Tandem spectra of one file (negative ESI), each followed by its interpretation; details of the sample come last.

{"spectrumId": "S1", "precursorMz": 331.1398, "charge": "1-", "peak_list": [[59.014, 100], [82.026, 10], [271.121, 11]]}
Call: Composition C15H23O8-; not identified further. Retention 1716 s. CE 30.
Peak assignments: 59.014 = C2H3O2-

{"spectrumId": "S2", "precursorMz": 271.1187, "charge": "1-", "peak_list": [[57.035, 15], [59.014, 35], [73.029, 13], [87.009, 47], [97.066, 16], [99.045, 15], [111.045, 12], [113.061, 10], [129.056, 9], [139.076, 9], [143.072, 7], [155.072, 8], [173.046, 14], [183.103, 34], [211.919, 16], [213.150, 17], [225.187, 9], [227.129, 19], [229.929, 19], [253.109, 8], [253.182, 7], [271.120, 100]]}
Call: Composition C13H19O6-; not identified further. Retention 1717 s. CE 30.
Peak assignments: 57.035 = C3H5O-; 59.014 = C2H3O2-; 73.029 = C3H5O2- (C10H14O4 lost); 87.009 = C3H3O3- (C10H16O3 lost); 97.066 = C6H9O- (C7H10O5 lost); 99.045 = C5H7O2- (C8H12O4 lost); 111.045 = C6H7O2- (C7H12O4 lost); 113.061 = C6H9O2- (C7H10O4 lost); 129.056 = C6H9O3- (C7H10O3 lost); 139.076 = C8H11O2- (C5H8O4 lost); 143.072 = C7H11O3- (C6H8O3 lost); 155.072 = C8H11O3- (C5H8O3 lost); 173.046 = C7H9O5- (C6H10O lost); 183.103 = C10H15O3- (C3H4O3 lost); 227.129 = C12H19O4- (CO2 lost); 253.109 = C13H17O5- (H2O lost); 271.120 = C13H19O6- precursor

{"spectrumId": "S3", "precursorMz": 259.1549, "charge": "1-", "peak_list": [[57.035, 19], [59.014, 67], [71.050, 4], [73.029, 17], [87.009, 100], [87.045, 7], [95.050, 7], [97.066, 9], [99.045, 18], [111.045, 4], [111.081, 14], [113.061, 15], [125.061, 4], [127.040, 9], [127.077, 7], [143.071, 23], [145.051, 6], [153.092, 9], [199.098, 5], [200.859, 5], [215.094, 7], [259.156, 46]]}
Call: Composition C13H23O5-; not identified further. Retention 1714 s. CE 30.
Peak assignments: 57.035 = C3H5O-; 59.014 = C2H3O2-; 73.029 = C3H5O2- (C10H18O3 lost); 87.009 = C3H3O3- (C10H20O2 lost); 87.045 = C4H7O2- (C9H16O3 lost); 95.050 = C6H7O- (C7H16O4 lost); 97.066 = C6H9O- (C7H14O4 lost); 99.045 = C5H7O2- (C8H16O3 lost); 111.081 = C7H11O- (C6H12O4 lost); 113.061 = C6H9O2- (C7H14O3 lost); 125.061 = C7H9O2- (C6H14O3 lost); 127.040 = C6H7O3- (C7H16O2 lost); 127.077 = C7H11O2- (C6H12O3 lost); 143.071 = C7H11O3- (C6H12O2 lost); 145.051 = C6H9O4- (C7H14O lost); 153.092 = C9H13O2- (C4H10O3 lost); 199.098 = C10H15O4- (C3H8O lost); 259.156 = C13H23O5- precursor

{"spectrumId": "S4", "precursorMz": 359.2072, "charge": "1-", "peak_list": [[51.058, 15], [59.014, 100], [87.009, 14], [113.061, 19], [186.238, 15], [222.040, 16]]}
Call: Composition C18H31O7-; not identified further. Retention 1715 s. CE 30.
Peak assignments: 59.014 = C2H3O2-; 87.009 = C3H3O3-; 113.061 = C6H9O2-

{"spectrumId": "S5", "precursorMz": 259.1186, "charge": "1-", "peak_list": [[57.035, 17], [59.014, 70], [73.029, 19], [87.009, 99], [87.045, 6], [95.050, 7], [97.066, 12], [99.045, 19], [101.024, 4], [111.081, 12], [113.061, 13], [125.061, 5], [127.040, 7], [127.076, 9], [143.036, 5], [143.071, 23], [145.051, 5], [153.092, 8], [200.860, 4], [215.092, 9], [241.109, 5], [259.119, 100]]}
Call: Composition C12H19O6-; not identified further. Retention 1715 s. CE 30.
Peak assignments: 57.035 = C3H5O-; 59.014 = C2H3O2-; 73.029 = C3H5O2- (C9H14O4 lost); 87.009 = C3H3O3- (C9H16O3 lost); 87.045 = C4H7O2- (C8H12O4 lost); 95.050 = C6H7O- (C6H12O5 lost); 97.066 = C6H9O- (C6H10O5 lost); 99.045 = C5H7O2- (C7H12O4 lost); 101.024 = C4H5O3- (C8H14O3 lost); 111.081 = C7H11O- (C5H8O5 lost); 113.061 = C6H9O2- (C6H10O4 lost); 125.061 = C7H9O2- (C5H10O4 lost); 127.040 = C6H7O3- (C6H12O3 lost); 127.076 = C7H11O2- (C5H8O4 lost); 143.036 = C6H7O4- (C6H12O2 lost); 143.071 = C7H11O3- (C5H8O3 lost); 145.051 = C6H9O4- (C6H10O2 lost); 153.092 = C9H13O2- (C3H6O4 lost); 215.092 = C10H15O5- (C2H4O lost); 241.109 = C12H17O5- (H2O lost); 259.119 = C12H19O6- precursor

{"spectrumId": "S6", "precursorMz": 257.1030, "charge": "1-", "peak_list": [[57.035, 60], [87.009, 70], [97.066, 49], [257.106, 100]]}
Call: Composition C12H17O6-; not identified further. Retention 1716 s. CE 30.
Peak assignments: 57.035 = C3H5O-; 87.009 = C3H3O3- (C9H14O3 lost); 97.066 = C6H9O- (C6H8O5 lost); 257.106 = C12H17O6- precursor

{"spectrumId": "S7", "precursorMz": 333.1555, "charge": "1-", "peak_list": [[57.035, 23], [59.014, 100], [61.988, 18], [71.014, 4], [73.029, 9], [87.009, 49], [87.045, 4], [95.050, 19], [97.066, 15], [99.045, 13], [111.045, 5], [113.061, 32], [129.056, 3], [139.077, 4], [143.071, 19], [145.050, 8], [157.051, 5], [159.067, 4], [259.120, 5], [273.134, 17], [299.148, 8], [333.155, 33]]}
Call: Composition C15H25O8-; not identified further. Retention 1716 s. CE 30.
Peak assignments: 57.035 = C3H5O-; 59.014 = C2H3O2-; 71.014 = C3H3O2-; 73.029 = C3H5O2-; 87.009 = C3H3O3-; 95.050 = C6H7O-; 97.066 = C6H9O-; 99.045 = C5H7O2-; 111.045 = C6H7O2-; 113.061 = C6H9O2-; 139.077 = C8H11O2- (C7H14O6 lost); 143.071 = C7H11O3- (C8H14O5 lost); 145.050 = C6H9O4- (C9H16O4 lost); 157.051 = C7H9O4- (C8H16O4 lost); 273.134 = C13H21O6- (C2H4O2 lost); 333.155 = C15H25O8- precursor

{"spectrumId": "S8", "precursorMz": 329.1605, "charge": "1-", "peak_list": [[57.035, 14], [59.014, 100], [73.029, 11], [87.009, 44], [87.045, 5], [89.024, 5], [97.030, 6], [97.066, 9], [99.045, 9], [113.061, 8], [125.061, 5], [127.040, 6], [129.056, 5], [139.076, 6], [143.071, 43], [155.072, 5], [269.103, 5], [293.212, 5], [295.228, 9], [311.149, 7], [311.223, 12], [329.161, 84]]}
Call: Composition C16H25O7-; not identified further. Retention 1713 s. CE 30.
Peak assignments: 57.035 = C3H5O-; 59.014 = C2H3O2-; 73.029 = C3H5O2-; 87.009 = C3H3O3-; 87.045 = C4H7O2-; 89.024 = C3H5O3-; 97.030 = C5H5O2-; 97.066 = C6H9O-; 99.045 = C5H7O2-; 113.061 = C6H9O2-; 125.061 = C7H9O2-; 127.040 = C6H7O3-; 129.056 = C6H9O3-; 139.076 = C8H11O2- (C8H14O5 lost); 143.071 = C7H11O3- (C9H14O4 lost); 155.072 = C8H11O3- (C8H14O4 lost); 269.103 = C13H17O6- (C3H8O lost); 311.149 = C16H23O6- (H2O lost); 329.161 = C16H25O7- precursor

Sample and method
Organism or sample type: Caenorhabditis elegans
Mass spectrometer: Thermo Orbitrap ID-X Tribrid
Time: day 1 adult
Material: whole worms (day 1 adults)
Medium: NGM plates with OP50, 51 mM NaCl
Genotype: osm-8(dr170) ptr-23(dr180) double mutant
Method: negative mode lipidomics, C18
Run details: sample source: C.Elegans tissue
Data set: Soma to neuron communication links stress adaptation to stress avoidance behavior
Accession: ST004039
